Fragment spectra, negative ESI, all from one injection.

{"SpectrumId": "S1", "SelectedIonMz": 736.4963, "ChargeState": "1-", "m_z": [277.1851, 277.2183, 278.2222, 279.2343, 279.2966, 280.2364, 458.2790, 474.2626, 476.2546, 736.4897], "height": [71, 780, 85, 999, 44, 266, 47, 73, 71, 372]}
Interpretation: Lipid: PE 18:2_18:3 (C41H72NO8P, [M-H]-). Double-bond positions are not determined. RT = 3.8 min CE 20.
Fragment ions: 736.4897 = precursor | 474.2626 = C23H41NO7P- | 279.2343 = C18H31O2- | 277.2183 = C18H29O2-

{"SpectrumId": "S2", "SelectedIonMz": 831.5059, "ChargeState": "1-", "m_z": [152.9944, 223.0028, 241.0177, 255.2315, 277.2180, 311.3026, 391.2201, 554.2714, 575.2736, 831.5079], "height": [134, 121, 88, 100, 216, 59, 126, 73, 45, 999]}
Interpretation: C43H76O13P-; most likely C43H77O13P as [M-H]-. No structure assigned. Class: Glycerophospholipids. RT = 3.6 min CE 20.
Fragment ions: 831.5079 = precursor | 277.2180 = C18H29O2- | 255.2315 = C16H31O2-

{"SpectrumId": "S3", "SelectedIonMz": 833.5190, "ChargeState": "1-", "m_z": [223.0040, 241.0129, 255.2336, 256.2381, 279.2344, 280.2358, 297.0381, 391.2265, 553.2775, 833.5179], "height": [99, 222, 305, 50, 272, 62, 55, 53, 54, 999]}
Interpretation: Head-group and chain ions give phosphatidylinositol: PI 16:0_18:2, C43H79O13P, [M-H]-. Chain lengths come from the fragments; sn-positions and double-bond positions are open. RT = 3.7 min CE 20.
Fragment ions: 833.5179 = precursor | 553.2775 = C25H46O11P- | 279.2344 = C18H31O2- | 255.2336 = C16H31O2-

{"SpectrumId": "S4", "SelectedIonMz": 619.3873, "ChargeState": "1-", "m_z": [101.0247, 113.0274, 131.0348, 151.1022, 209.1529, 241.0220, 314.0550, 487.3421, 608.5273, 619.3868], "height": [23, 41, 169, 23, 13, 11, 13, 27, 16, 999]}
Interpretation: Ion formula C35H55O9-; adduct and structure open. RT = 0.3 min CE 20.
Possible structures for C35H56O9 [M-H]- (probability): CC(=CCCC(C)C1CC(O)C2(C)C3CCC4C(C)(C)C(OC5OCC(O)C(O)C5O)CCC45CC35CC(O)C12C)C(=O)O (0.22) | something else (0.78)
Fragment ions: 619.3868 = precursor | 487.3421 = C30H47O5- | 131.0348 = C5H7O4- | 101.0247 = C4H5O3-

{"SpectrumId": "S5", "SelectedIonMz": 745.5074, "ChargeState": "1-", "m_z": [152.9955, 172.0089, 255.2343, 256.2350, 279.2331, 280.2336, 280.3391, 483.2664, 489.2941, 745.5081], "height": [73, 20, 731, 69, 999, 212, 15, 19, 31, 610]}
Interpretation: Fragments are those of a phosphatidylglycerol (or its isomer BMP). Mass fits PG 16:0_18:2, C40H75O10P, as [M-H]-. RT = 3.8 min CE 20.
Fragment ions: 745.5081 = precursor | 279.2331 = C18H31O2- | 255.2343 = C16H31O2- | 152.9955 = C3H6O5P-

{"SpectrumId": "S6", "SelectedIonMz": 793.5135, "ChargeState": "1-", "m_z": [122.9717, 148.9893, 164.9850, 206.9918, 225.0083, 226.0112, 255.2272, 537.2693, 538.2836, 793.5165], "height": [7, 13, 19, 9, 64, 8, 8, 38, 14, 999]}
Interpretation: SQDG 32:0, C41H78O12S, [M-H]-; sulfoquinovosyldiacylglycerol by its class-specific fragments. RT = 3.8 min CE 20.
Fragment ions: 793.5165 = precursor | 225.0083 = C6H9O7S- | 164.9850 = C4H5O5S-

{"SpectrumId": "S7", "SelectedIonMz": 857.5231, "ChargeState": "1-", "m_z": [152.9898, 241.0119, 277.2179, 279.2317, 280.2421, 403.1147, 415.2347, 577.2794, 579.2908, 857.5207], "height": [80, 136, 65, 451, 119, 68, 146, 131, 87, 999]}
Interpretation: Level 3: PI 18:2_18:2 | C45H79O13P | [M-H]-. Double-bond positions are not determined. RT = 3.6 min CE 20.
Fragment ions: 857.5207 = precursor | 579.2908 = C27H48O11P- | 577.2794 = C27H46O11P- | 415.2347 = C21H35O8- | 279.2317 = C18H31O2- | 277.2179 = C18H29O2- | 241.0119 = C6H10O8P-

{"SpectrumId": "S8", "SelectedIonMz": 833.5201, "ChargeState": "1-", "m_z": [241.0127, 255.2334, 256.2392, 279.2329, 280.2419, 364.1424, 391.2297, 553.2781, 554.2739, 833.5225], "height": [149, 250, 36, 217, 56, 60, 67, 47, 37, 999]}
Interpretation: Fragments are those of a phosphatidylinositol. Mass fits PI 16:0_18:2, C43H79O13P, as [M-H]-. Double-bond positions are not determined. RT = 3.8 min CE 20.
Fragment ions: 833.5225 = precursor | 553.2781 = C25H46O11P- | 279.2329 = C18H31O2- | 255.2334 = C16H31O2-

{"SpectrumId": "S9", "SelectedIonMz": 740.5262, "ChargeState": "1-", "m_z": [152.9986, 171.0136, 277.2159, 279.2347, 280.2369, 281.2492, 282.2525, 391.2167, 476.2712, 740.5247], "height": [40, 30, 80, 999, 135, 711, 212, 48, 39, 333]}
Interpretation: C41H75NO8P-; most likely C41H76NO8P as [M-H]-. No structure assigned. RT = 3.7 min CE 20.
Fragment ions: 740.5247 = precursor | 281.2492 = C18H33O2- | 279.2347 = C18H31O2- | 277.2159 = C18H29O2-

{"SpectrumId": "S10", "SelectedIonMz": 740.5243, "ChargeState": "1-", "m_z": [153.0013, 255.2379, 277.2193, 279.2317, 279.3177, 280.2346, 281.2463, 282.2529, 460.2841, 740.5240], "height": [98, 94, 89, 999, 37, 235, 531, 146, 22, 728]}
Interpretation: C41H75NO8P-; most likely C41H76NO8P as [M-H]-. No structure assigned. RT = 3.7 min CE 20.
Fragment ions: 740.5240 = precursor | 281.2463 = C18H33O2- | 279.2317 = C18H31O2- | 277.2193 = C18H29O2-

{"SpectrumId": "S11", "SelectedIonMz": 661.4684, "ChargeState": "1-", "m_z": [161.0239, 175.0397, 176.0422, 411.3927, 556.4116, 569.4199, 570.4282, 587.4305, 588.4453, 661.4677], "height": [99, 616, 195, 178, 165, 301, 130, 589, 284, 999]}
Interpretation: Ion formula C39H65O8-; adduct and structure open. RT = 3.6 min CE 20.
Fragment ions: 661.4677 = precursor | 587.4305 = C36H59O6- (C3H6O2 lost) | 569.4199 = C36H57O5- (C3H8O3 lost) | 175.0397 = C10H7O3- | 161.0239 = C9H5O3-

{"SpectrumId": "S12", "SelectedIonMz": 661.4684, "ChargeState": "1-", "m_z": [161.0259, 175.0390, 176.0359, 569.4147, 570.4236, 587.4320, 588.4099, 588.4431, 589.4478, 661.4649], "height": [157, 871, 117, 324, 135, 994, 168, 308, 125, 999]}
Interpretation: Ion formula C39H65O8-; adduct and structure open. RT = 3.6 min CE 20.
Fragment ions: 661.4649 = precursor | 587.4320 = C36H59O6- (C3H6O2 lost) | 175.0390 = C10H7O3- | 161.0259 = C9H5O3-

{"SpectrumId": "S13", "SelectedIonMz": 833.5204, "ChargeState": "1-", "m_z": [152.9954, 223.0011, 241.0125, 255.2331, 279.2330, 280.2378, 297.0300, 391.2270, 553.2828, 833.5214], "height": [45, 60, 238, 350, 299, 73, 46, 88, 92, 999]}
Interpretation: Fragments are those of a phosphatidylinositol. Mass fits PI 16:0_18:2, C43H79O13P, as [M-H]-. Double-bond positions are not determined. RT = 3.7 min CE 20.
Fragment ions: 833.5214 = precursor | 297.0300 = C16H10O4P- | 279.2330 = C18H31O2- | 255.2331 = C16H31O2- | 223.0011 = C6H8O7P- | 152.9954 = C3H6O5P-

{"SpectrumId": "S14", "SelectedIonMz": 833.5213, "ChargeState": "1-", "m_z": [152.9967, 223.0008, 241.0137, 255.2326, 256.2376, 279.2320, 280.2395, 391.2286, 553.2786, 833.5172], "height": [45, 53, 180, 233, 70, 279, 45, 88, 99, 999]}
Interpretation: Fragments are those of a phosphatidylinositol. Mass fits PI 16:0_18:2, C43H79O13P, as [M-H]-. RT = 3.7 min CE 20.
Fragment ions: 833.5172 = precursor | 553.2786 = C25H46O11P- | 279.2320 = C18H31O2- | 255.2326 = C16H31O2- | 223.0008 = C6H8O7P- | 152.9967 = C3H6O5P-

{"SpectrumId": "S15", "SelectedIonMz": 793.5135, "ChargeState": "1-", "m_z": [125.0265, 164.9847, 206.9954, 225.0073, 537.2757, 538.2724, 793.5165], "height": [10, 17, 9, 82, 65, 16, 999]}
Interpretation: [M-H]- of SQDG 32:0, C41H78O12S (rule-based lipid annotation). Only the total of carbons and double bonds is known. RT = 3.8 min CE 20.
Fragment ions: 793.5165 = precursor | 537.2757 = C25H45O10S- | 225.0073 = C6H9O7S- | 125.0265 = C3H9O3S-

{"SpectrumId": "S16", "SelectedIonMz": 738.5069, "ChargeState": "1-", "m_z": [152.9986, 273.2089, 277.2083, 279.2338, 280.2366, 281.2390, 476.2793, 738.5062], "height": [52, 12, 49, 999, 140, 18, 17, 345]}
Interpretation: C41H73NO8P-; most likely C41H74NO8P as [M-H]-. No structure assigned. RT = 3.5 min CE 20.
Fragment ions: 738.5062 = precursor | 279.2338 = C18H31O2-

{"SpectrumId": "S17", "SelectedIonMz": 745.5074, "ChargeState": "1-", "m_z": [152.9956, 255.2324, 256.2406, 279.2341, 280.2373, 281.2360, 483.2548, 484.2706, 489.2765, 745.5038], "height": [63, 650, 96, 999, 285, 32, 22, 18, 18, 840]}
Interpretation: Lipid: PG 16:0_18:2 (C40H75O10P, [M-H]-). RT = 3.8 min CE 20.
Fragment ions: 745.5038 = precursor | 279.2341 = C18H31O2- | 255.2324 = C16H31O2- | 152.9956 = C3H6O5P-

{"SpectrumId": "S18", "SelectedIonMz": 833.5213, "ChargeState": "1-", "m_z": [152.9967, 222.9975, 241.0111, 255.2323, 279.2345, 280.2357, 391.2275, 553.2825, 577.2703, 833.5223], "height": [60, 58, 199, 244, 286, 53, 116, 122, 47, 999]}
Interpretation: [M-H]- of PI 16:0_18:2, C43H79O13P (rule-based lipid annotation). RT = 3.7 min CE 20.
Fragment ions: 833.5223 = precursor | 279.2345 = C18H31O2- | 255.2323 = C16H31O2- | 241.0111 = C6H10O8P- | 152.9967 = C3H6O5P-

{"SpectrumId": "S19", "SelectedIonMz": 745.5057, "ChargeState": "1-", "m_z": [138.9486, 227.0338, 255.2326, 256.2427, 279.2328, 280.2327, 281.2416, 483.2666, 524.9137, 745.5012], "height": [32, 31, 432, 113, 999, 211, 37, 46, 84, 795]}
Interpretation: C40H74O10P-; most likely C40H75O10P as [M-H]-. No structure assigned. Class: Glycerophospholipids. RT = 3.8 min CE 20.
Fragment ions: 745.5012 = precursor | 279.2328 = C18H31O2- | 255.2326 = C16H31O2-

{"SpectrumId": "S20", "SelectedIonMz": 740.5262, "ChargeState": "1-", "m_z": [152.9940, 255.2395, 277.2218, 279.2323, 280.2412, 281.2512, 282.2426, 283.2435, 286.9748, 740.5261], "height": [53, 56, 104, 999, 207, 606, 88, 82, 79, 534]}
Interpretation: C41H75NO8P-; most likely C41H76NO8P as [M-H]-. No structure assigned. RT = 3.7 min CE 20.
Fragment ions: 740.5261 = precursor | 283.2435 = C21H31- | 282.2426 = C17H32NO2- | 281.2512 = C18H33O2- | 279.2323 = C18H31O2-

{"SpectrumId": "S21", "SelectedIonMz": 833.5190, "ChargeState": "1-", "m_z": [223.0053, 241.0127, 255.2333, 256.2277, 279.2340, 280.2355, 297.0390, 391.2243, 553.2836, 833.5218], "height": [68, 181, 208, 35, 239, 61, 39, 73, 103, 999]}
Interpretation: phosphatidylinositol; PI 16:0_18:2; C43H79O13P; [M-H]-. Double-bond positions are not determined. RT = 3.7 min CE 20.
Fragment ions: 833.5218 = precursor | 391.2243 = C19H36O6P- | 279.2340 = C18H31O2- | 255.2333 = C16H31O2-

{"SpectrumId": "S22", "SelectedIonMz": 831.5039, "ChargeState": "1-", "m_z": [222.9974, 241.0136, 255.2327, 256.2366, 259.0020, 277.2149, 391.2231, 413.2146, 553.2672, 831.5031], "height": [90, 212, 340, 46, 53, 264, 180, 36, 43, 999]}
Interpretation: phosphatidylinositol; PI 16:0_18:3; C43H77O13P; [M-H]-. RT = 3.6 min CE 20.
Fragment ions: 831.5031 = precursor | 413.2146 = C28H29O3- | 255.2327 = C16H31O2-

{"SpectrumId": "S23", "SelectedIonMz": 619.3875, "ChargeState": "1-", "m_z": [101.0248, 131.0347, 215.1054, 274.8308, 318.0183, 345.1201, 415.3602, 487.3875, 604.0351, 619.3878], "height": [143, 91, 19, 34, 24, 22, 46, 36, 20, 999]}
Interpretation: Ion formula C35H55O9-; adduct and structure open. RT = 0.4 min CE 20.
Possible structures for C35H56O9 [M-H]- (probability): CC(=CCCC(C)C1CC(O)C2(C)C3CCC4C(C)(C)C(OC5OCC(O)C(O)C5O)CCC45CC35CC(O)C12C)C(=O)O (0.13) | CC(=O)C(C)CCC1(C(=O)O)C=C2C(O)CC3C4(C)CCC(OC5OCC(O)C(O)C5O)C(C)(C)C4CCC3(C)C2(C)CC1 (0.04) | something else (0.83)
Fragment ions: 619.3878 = precursor | 415.3602 = C28H47O2- | 345.1201 = C15H21O9- | 131.0347 = C5H7O4- | 101.0248 = C4H5O3-

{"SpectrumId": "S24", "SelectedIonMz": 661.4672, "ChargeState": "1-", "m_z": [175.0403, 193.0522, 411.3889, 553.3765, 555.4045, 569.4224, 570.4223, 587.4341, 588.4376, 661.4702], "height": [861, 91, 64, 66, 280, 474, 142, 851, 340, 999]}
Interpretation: Ion formula C39H65O8-; adduct and structure open. Class: Cinnamic acids and derivatives. RT = 3.6 min CE 20.
Fragment ions: 661.4702 = precursor | 587.4341 = C36H59O6- (C3H6O2 lost) | 569.4224 = C36H57O5- (C3H8O3 lost) | 555.4045 = C35H55O5- | 553.3765 = C31H53O8- | 193.0522 = C10H9O4- | 175.0403 = C10H7O3-

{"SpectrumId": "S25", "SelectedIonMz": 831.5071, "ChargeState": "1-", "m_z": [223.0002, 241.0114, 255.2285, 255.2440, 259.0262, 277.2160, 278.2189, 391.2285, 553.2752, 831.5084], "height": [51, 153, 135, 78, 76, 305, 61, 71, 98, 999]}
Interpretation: C43H76O13P-; most likely C43H77O13P as [M-H]-. No structure assigned. RT = 3.5 min CE 20.
Fragment ions: 831.5084 = precursor | 553.2752 = C25H46O11P- | 277.2160 = C18H29O2- | 259.0262 = C13H7O6- | 241.0114 = C6H10O8P- | 223.0002 = C6H8O7P-

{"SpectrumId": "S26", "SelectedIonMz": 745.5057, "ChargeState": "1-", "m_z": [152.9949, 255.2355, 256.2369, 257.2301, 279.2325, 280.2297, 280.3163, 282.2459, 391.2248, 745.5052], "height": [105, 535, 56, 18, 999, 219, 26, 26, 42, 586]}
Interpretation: PG 16:0_18:2, C40H75O10P, [M-H]-; phosphatidylglycerol (or its isomer BMP) by its class-specific fragments. Double-bond positions are not determined. RT = 3.8 min CE 20.
Fragment ions: 745.5052 = precursor | 279.2325 = C18H31O2- | 255.2355 = C16H31O2- | 152.9949 = C3H6O5P-

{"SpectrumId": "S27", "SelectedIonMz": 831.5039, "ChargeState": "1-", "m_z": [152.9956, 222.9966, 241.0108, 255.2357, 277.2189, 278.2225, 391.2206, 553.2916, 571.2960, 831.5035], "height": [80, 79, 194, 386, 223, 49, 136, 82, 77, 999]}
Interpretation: PI 16:0_18:3, C43H77O13P, [M-H]-; phosphatidylinositol by its class-specific fragments. Chain lengths come from the fragments; sn-positions and double-bond positions are open. RT = 3.6 min CE 20.
Fragment ions: 831.5035 = precursor | 277.2189 = C18H29O2- | 241.0108 = C6H10O8P- | 152.9956 = C3H6O5P-

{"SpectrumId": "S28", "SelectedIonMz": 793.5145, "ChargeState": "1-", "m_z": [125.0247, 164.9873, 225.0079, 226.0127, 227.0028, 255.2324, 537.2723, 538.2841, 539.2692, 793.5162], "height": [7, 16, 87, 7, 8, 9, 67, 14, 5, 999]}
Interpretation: [M-H]- of SQDG 32:0, C41H78O12S (rule-based lipid annotation). RT = 3.8 min CE 20.
Fragment ions: 793.5162 = precursor | 537.2723 = C25H45O10S- | 255.2324 = C16H31O2- | 225.0079 = C6H9O7S- | 164.9873 = C4H5O5S- | 125.0247 = C6H5O3-

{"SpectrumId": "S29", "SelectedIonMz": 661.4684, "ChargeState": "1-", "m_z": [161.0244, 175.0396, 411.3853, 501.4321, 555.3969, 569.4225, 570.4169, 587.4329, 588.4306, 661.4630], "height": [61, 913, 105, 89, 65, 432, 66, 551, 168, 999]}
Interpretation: Ion formula C39H65O8-; adduct and structure open. RT = 3.6 min CE 20.
Fragment ions: 661.4630 = precursor | 587.4329 = C36H59O6- (C3H6O2 lost) | 569.4225 = C36H57O5- (C3H8O3 lost) | 501.4321 = C33H57O3- | 411.3853 = C26H51O3- | 175.0396 = C10H7O3- | 161.0244 = C9H5O3-

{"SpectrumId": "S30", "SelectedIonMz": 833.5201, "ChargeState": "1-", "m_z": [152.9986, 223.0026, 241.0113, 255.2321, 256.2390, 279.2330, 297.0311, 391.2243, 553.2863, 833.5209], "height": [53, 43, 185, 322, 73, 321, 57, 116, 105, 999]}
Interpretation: Head-group and chain ions give phosphatidylinositol: PI 16:0_18:2, C43H79O13P, [M-H]-. RT = 3.7 min CE 20.
Fragment ions: 833.5209 = precursor | 391.2243 = C19H36O6P- | 297.0311 = C16H10O4P- | 279.2330 = C18H31O2- | 255.2321 = C16H31O2- | 241.0113 = C6H10O8P-

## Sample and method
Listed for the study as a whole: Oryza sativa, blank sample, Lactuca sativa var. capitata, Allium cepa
Mass spectrometer: Waters Xevo G2 Q-Tof
Sample metadata: organism: Ananas comosus; tissue: vegetative shoot apex, leaf
Data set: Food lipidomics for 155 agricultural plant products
